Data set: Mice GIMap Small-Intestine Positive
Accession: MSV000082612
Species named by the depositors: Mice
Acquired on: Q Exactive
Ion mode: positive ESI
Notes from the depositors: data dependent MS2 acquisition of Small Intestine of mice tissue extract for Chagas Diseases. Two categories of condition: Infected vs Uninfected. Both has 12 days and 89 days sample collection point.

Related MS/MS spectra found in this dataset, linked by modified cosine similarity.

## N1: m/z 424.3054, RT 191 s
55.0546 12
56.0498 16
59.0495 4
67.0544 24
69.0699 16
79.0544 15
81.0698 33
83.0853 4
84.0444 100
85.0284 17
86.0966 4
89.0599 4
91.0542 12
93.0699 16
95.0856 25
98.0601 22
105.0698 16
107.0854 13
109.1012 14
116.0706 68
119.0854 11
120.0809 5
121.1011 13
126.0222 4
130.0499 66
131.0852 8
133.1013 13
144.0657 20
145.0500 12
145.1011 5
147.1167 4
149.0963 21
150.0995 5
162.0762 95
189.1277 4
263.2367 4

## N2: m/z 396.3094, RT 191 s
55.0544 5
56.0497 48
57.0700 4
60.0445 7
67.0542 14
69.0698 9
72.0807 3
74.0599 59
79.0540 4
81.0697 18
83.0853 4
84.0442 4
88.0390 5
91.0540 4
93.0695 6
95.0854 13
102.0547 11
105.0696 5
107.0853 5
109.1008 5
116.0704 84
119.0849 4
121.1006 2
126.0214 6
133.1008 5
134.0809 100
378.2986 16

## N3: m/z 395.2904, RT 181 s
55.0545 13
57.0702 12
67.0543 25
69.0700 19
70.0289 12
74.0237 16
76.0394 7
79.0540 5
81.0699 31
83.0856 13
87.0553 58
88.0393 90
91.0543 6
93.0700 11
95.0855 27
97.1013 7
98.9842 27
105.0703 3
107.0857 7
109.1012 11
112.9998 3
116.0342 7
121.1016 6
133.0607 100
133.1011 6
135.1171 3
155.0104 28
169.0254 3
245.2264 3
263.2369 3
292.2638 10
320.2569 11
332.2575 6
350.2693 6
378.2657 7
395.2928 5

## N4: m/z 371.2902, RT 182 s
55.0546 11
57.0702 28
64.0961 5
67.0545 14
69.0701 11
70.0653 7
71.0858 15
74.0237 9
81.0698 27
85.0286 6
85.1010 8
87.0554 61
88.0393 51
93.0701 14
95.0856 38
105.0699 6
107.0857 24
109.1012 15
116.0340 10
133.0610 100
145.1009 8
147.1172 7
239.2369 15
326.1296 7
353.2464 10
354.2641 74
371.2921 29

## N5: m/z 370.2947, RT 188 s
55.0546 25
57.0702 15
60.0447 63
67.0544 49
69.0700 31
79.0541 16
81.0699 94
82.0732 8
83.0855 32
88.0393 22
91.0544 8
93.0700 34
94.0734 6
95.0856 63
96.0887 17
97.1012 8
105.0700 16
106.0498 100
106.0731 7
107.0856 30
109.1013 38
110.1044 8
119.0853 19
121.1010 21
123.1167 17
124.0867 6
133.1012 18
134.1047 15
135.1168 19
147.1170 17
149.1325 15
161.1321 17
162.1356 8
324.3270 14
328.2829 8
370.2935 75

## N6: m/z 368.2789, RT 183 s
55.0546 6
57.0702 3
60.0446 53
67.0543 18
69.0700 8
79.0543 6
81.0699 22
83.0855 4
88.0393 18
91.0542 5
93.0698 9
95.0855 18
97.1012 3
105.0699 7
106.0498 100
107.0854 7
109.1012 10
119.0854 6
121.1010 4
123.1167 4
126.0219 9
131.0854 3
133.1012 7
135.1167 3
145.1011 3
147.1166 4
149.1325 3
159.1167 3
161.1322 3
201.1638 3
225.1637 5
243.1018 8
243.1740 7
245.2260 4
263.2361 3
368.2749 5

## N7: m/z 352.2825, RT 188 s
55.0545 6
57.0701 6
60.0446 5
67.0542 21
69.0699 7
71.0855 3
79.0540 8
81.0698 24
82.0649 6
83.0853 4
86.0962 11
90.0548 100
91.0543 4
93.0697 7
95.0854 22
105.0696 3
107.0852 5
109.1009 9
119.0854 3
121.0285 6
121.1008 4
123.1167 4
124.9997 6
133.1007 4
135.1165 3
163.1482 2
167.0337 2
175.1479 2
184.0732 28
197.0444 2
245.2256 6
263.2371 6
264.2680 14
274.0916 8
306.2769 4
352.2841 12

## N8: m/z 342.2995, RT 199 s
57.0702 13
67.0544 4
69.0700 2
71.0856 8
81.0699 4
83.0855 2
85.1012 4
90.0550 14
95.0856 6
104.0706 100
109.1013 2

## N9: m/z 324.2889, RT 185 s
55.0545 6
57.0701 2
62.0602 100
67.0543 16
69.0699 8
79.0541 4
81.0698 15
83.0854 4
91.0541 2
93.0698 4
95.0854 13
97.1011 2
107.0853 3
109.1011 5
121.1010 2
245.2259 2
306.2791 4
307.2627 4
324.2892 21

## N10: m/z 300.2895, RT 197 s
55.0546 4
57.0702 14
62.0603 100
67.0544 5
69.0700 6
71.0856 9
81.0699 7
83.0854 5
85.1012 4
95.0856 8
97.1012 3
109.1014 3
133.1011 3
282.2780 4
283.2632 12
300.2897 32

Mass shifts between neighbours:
N9 vs N10: delta m/z 23.9995, +C2
N7 vs N9: delta m/z 27.9936, +CO
N6 vs N9: delta m/z 43.9900, +CO2
N8 vs N10: delta m/z 42.0100, +C2H2O
N4 vs N10: delta m/z 71.0007, +C2HNO2
N5 vs N6: delta m/z 2.0158, +H2
N3 vs N6: delta m/z 27.0115, +CHN
N2 vs N6: delta m/z 28.0304, +C2H4
N1 vs N6: delta m/z 56.0265, +C3H4O

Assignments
N9: [M+H]+ of NAE 18:2, C20H37NO2.
N10: [M+H]+, C18H37NO2, C(O)CNC(=O)CCCCCCCCCCCCCCC, Palmitoylethanolamide [level 2] In shorthand, NAE 16:0. Branching and double-bond position are not determined by this spectrum. Compound class: Carboximidic acids and derivatives.
N7: Assigned ions: 95.0854 C7H11+, 90.0548 C3H8NO2+, 81.0698 C6H9+. Best ion formula, uncertain: C21H38NO3+.
N6: Peaks explained: 106.0498 C3H8NO3+, 81.0699 C6H9+, 60.0446 C2H6NO+. Ion formula C21H38NO4+; adduct and structure open. Class: Carboxylic acids and derivatives.
N8: Ion C20H40NO3+, likely [M+H]+ of C20H39NO3; structure open. Class: Carboxylic acids and derivatives.
N4: Fragments: 133.0610 C4H9N2O3+, 95.0856 C7H11+, 88.0393 C3H6NO2+, 87.0554 C3H7N2O+. C20H38N2O4, [M+H]+: C(CCCCCCC)CCCCCCCC(=O)NC(CC(N)=O)C(=O)O or an isomer (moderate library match). Branching and double-bond position are not determined by this spectrum.
N5: Assigned ions: 106.0498 C3H8NO3+, 95.0856 C7H11+, 81.0699 C6H9+. Ion formula C21H40NO4+; adduct and structure open. Class: Carboxylic acids and derivatives.
N3: Peaks explained: 133.0607 C4H9N2O3+, 95.0855 C7H11+, 88.0393 C3H6NO2+, 87.0553 C3H7N2O+, 81.0699 C6H9+, 67.0543 C5H7+. C22H38N2O4, [M+H]+: FA 18:2 amide of asparagine or an isomer (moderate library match). Belongs to N-acyl amide.
N2: Assigned ions: 378.2986 C23H40NO3+, 134.0809 C5H12NO3+, 116.0704 C5H10NO2+, 81.0697 C6H9+, 74.0599 C3H8NO+, 56.0497 C3H6N+. Ion formula C23H42NO4+; adduct and structure open. Class: Carboxylic acids and derivatives.
N1: Main product ions: 162.0762 C6H12NO4+, 84.0444 C4H6NO+. Ion C24H42NO5+, likely [M+H]+ of C24H41NO5; structure open.
